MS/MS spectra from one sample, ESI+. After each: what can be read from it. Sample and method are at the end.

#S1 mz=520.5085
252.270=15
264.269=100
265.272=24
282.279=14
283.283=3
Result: [M+H-H2O]+ of Cer 18:1;O2/16:0, C34H67NO3 (rule-based lipid annotation). Observed at 641 s.

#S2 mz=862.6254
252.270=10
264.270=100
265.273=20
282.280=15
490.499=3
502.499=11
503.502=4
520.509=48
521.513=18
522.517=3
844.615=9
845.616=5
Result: Peaks explained: 844.615 C46H86NO12+, 520.509 C34H66NO2+, 502.499 C34H64NO+, 282.280 C18H36NO+, 264.270 C18H34N+, 252.270 C17H34N+. Hex2Cer 18:1;O2/16:0, C46H87NO13, [M+H]+ (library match). Observed at 566 s.

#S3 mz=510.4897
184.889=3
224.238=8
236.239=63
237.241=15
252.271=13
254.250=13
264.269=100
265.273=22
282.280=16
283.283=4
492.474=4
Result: Level 3: Cer 32:1;O2 | C32H63NO3 | [M+H]+. Observed at 608 s.

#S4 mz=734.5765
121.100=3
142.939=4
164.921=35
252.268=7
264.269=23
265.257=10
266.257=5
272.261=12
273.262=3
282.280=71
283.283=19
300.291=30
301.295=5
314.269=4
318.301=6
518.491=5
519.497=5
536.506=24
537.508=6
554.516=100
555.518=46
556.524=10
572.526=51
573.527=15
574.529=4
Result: Fragment formulas: 572.526 C34H70NO5+, 554.516 C34H68NO4+, 300.291 C18H38NO2+, 282.280 C18H36NO+. Likely formula C40H79NO10 ([M+H]+, ion C40H80NO10+). Observed at 557 s.

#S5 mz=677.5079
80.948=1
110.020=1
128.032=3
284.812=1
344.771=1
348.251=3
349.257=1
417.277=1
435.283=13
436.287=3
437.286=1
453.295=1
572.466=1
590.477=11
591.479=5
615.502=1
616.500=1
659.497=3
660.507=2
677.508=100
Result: Likely formula C37H70N2O7 ([M+Na]+, ion C37H70N2NaO7+). Class: Carboxylic acids and derivatives. Observed at 608 s.
Ranked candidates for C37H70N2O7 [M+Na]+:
  CC(C)CCCCCCCCCCCC(=O)OC(CCCCCCCCCCCC(C)C)CC(=O)NCC(=O)NC(CO)C(=O)O (0.48)
  NAGlySer 15:0/17:0, CCCCCCCCCCCCCCC(=O)OC(CCCCCCCC)CCCCCCCC(=O)NCC(=O)NC(CO)C(=O)O (0.07)
  CCCC(C)CCCCCCCCCC(CC(=O)NCC(=O)NC(CO)C(=O)O)OC(=O)CCCCCCCCCCCC(C)C (0.05)
  something else (0.40)

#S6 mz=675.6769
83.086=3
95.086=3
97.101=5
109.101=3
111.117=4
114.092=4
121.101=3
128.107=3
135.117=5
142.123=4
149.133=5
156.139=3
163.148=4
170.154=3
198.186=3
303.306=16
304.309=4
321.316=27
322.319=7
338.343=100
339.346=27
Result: Fragment formulas: 338.343 C22H44NO+, 321.316 C22H41O+, 303.306 C22H39+, 135.117 C10H15+. Ion formula C44H87N2O2+; adduct and structure open. Class: Fatty Acyls. Observed at 551 s.

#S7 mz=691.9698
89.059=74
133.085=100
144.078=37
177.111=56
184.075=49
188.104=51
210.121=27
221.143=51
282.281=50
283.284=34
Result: No confident match or formula. Observed at 495 s.

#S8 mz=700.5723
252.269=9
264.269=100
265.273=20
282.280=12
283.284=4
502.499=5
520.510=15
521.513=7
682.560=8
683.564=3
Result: Fragments are those of a hexosylceramide. Mass fits HexCer 18:1;O2/16:0, C40H77NO8, as [M+H]+. Observed at 587 s.

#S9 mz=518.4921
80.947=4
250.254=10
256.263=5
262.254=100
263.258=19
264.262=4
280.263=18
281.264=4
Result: Likely formula C34H65NO3 ([M+H-H2O]+, ion C34H64NO2+). Observed at 612 s.

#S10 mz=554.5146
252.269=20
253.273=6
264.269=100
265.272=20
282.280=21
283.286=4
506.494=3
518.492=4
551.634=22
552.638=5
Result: Likely formula C34H67NO4 ([M+H]+, ion C34H68NO4+). Observed at 619 s.

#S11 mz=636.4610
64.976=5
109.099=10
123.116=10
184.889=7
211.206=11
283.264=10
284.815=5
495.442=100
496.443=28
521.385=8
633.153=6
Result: [M+H]+ of PE 28:0, C33H66NO8P (rule-based lipid annotation). Observed at 603 s.

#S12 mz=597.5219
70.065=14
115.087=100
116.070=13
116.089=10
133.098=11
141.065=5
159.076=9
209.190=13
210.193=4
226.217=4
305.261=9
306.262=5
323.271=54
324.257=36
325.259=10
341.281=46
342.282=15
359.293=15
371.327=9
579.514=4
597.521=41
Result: Fragments: 323.271 C19H35N2O2+, 115.087 C5H11N2O+. Likely formula C35H68N2O5 ([M+H]+, ion C35H69N2O5+). Observed at 526 s.
Ranked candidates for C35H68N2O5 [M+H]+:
  CCCCCCCCCCCCCCCC(=O)OC(CCCCCCCCCCC)CC(=O)NC(CCCN)C(=O)O (in silico) (0.19)
  CCCCCCCCCCCCCCCC(=O)OC(CCCCCC)CCCCCCC(=O)NC(CCCN)C(=O)O (0.04)
  CCCCCCCCCCCCCCCC(=O)NCCCC(NC(=O)CC(O)CCCCCCCCCCC)C(=O)O (in silico) (0.03)
  something else (0.74)

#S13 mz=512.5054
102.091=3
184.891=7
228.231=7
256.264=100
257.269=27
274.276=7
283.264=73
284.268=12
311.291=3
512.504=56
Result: Ion formula C32H66NO3+; adduct and structure open. Observed at 531 s.

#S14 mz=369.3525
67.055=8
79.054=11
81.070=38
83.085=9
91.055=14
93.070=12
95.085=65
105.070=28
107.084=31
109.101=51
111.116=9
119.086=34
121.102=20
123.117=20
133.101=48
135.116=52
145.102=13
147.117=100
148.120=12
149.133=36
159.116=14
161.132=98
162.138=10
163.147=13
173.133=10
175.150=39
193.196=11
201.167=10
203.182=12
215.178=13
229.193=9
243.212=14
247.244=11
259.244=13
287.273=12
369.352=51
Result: Ion formula C27H45+; adduct and structure open. Class: Steroids and steroid derivatives. Observed at 627 s.

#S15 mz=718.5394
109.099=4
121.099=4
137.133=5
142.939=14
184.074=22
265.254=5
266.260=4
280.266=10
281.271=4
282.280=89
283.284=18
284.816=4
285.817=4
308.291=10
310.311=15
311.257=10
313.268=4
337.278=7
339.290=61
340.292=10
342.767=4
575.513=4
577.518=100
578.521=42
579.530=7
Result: Ion formula C39H77NO8P+; adduct and structure open. Class: Glycerophospholipids. Observed at 564 s.

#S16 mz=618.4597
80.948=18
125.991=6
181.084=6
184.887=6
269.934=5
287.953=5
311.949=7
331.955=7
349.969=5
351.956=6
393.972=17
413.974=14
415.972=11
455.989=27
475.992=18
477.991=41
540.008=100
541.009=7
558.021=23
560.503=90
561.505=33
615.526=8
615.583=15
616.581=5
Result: Unknown. Observed at 643 s.

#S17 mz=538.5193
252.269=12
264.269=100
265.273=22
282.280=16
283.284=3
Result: Fragment formulas: 282.280 C18H36NO+, 264.269 C18H34N+, 252.269 C17H34N+. ceramide; Cer 18:1;O2/16:0; C34H67NO3; [M+H]+. Observed at 640 s.

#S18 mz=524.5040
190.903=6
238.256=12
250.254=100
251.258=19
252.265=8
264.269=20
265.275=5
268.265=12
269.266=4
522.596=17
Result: Fragments: 268.265 C17H34NO+, 264.269 C18H34N+, 250.254 C17H32N+. Likely formula C33H65NO3 ([M+H]+, ion C33H66NO3+). Observed at 624 s.

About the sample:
Organism: Homo sapiens
MS platform: maXis
This injection: time: time point 6; extract: methanol; material: saliva
Title: SEED - Saliva Metabolomics
Repository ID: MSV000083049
